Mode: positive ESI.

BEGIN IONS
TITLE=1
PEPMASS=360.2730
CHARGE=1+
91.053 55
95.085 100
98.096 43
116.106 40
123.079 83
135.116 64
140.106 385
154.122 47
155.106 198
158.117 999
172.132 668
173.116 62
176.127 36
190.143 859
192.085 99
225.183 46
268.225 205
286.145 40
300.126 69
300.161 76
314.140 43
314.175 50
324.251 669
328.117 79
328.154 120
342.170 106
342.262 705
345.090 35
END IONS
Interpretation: Likely formula C19H37NO5 ([M+H]+, ion C19H38NO5+). Eluted at 6.7 min.
Fragment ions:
  91.053 C7H7+
  95.085 C7H11+
  98.096 C6H12N+
  116.106 C6H14NO+
  123.079 C8H11O+
  135.116 C10H15+
  140.106 C8H14NO+
  154.122 C9H16NO+
  155.106 C9H15O2+
  158.117 C8H16NO2+
  172.132 C9H18NO2+
  173.116 C9H17O3+
  190.143 C9H20NO3+
  192.085 C7H14NO5+
  225.183 C14H25O2+
  268.225 C16H30NO2+ loss of C3H8O3
  324.251 C19H34NO3+ loss of 2 H2O
  342.262 C19H36NO4+ loss of H2O

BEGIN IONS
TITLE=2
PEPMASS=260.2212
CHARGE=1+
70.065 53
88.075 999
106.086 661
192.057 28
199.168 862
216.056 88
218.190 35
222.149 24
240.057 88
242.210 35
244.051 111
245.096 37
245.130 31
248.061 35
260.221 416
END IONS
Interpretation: Likely formula C14H29NO3 ([M+H]+, ion C14H30NO3+). Eluted at 7.3 min.
Fragment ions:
  70.065 C4H8N+
  88.075 C4H10NO+
  106.086 C4H12NO2+
  199.168 C12H23O2+ loss of C2H7NO
  260.221 precursor
Chance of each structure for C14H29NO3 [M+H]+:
  N,N-bis(2-hydroxyethyl)decanamide, CCCCCCCCCC(=O)N(CCO)CCO 0.30
  2-(2-hydroxyethylamino)ethyl decanoate, CCCCCCCCCC(=O)OCCNCCO 0.09
  other 0.61

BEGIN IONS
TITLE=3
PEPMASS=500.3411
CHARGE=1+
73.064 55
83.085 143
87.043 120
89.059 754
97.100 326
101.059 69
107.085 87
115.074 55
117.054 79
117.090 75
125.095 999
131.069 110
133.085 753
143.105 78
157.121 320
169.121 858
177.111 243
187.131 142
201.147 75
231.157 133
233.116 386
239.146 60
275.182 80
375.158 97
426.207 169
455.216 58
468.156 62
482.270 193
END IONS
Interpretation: Likely formula C23H46O10 ([M+NH4]+, ion C23H50NO10+). Eluted at 6.9 min.
Fragment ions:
  73.064 C4H9O+
  83.085 C6H11+
  87.043 C4H7O2+
  89.059 C4H9O2+
  97.100 C7H13+
  101.059 C5H9O2+
  107.085 C8H11+
  115.074 C6H11O2+
  117.054 C5H9O3+
  117.090 C6H13O2+
  125.095 C8H13O+
  131.069 C6H11O3+
  133.085 C6H13O3+
  143.105 C8H15O2+
  157.121 C9H17O2+
  169.121 C10H17O2+
  177.111 C8H17O4+
  187.131 C10H19O3+
  201.147 C11H21O3+
  231.157 C12H23O4+
  233.116 C14H17O3+
Chance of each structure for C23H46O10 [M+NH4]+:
  COC(=O)CCCCCCCOCCOCCOCCOCCOCCOCCOCCO (in silico) 0.15
  other 0.85

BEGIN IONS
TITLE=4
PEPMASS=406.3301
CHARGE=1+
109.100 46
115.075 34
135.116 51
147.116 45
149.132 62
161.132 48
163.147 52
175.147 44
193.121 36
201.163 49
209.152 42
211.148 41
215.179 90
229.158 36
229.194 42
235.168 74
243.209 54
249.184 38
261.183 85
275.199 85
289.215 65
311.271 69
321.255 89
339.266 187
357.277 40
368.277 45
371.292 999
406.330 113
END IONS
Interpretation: The ion is C25H44NO3+. Eluted at 7.2 min.
Fragment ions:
  109.100 C8H13+
  135.116 C10H15+
  147.116 C11H15+
  149.132 C11H17+
  161.132 C12H17+
  163.147 C12H19+
  175.147 C13H19+
  201.163 C15H21+
  209.152 C13H21O2+
  211.148 C16H19+
  215.179 C16H23+
  229.194 C17H25+
  235.168 C15H23O2+
  243.209 C18H27+
  261.183 C17H25O2+
  275.199 C18H27O2+
  289.215 C19H29O2+
  311.271 C23H35+ loss of C2H9NO3
  321.255 C24H33+ loss of CH11NO3
  339.266 C24H35O+ loss of CH9NO2
  357.277 C24H37O2+ loss of CH7NO
  371.292 C25H39O2+ loss of H2O + NH3
  406.330 precursor

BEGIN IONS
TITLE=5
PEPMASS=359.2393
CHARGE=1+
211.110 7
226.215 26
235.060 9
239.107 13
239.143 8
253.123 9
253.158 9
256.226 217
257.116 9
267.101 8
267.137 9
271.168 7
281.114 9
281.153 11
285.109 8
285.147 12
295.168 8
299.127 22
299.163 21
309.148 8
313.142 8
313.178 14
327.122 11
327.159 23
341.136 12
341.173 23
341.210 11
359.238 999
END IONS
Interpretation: Unknown. Eluted at 7.3 min.

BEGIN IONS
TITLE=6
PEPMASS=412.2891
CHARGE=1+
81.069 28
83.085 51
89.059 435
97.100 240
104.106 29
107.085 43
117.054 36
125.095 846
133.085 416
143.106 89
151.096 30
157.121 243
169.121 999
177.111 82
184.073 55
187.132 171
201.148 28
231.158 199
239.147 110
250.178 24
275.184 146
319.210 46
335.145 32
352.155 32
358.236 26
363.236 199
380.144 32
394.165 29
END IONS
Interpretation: Likely formula C19H38O8 ([M+NH4]+, ion C19H42NO8+). Eluted at 6.7 min.
Fragment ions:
  83.085 C6H11+
  89.059 C4H9O2+
  97.100 C7H13+
  107.085 C8H11+
  125.095 C8H13O+
  133.085 C6H13O3+
  143.106 C8H15O2+
  157.121 C9H17O2+
  169.121 C10H17O2+
  177.111 C8H17O4+
  187.132 C10H19O3+
  239.147 C10H23O6+
  319.210 C16H31O6+ loss of C3H11NO2
  363.236 C18H35O7+ loss of CH7NO

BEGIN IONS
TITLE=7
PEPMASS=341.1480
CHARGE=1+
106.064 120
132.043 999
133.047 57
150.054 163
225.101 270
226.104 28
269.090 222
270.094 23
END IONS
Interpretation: The ion is C19H21N2O4+. Eluted at 6.9 min.
Fragment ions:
  106.064 C7H8N+
  132.043 C8H6NO+
  150.054 C8H8NO2+
  225.101 C14H13N2O+
  269.090 C15H13N2O3+ loss of C4H8O

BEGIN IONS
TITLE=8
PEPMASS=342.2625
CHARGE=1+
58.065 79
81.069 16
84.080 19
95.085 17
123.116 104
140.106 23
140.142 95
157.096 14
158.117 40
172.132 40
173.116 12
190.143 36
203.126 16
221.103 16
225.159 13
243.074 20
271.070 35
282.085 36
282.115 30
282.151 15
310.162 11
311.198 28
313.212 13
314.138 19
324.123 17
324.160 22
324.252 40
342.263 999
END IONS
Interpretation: The ion is C19H36NO4+. Eluted at 6.7 min.
Fragment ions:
  58.065 C3H8N+
  81.069 C6H9+
  84.080 C5H10N+
  95.085 C7H11+
  123.116 C9H15+
  140.106 C8H14NO+
  140.142 C9H18N+
  158.117 C8H16NO2+
  172.132 C9H18NO2+
  173.116 C9H17O3+
  190.143 C9H20NO3+
  203.126 C10H19O4+
  324.252 C19H34NO3+ loss of H2O
  342.263 precursor

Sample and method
Source given for the study: environmental samples
MS platform: LTQ Orbitrap Elite
Study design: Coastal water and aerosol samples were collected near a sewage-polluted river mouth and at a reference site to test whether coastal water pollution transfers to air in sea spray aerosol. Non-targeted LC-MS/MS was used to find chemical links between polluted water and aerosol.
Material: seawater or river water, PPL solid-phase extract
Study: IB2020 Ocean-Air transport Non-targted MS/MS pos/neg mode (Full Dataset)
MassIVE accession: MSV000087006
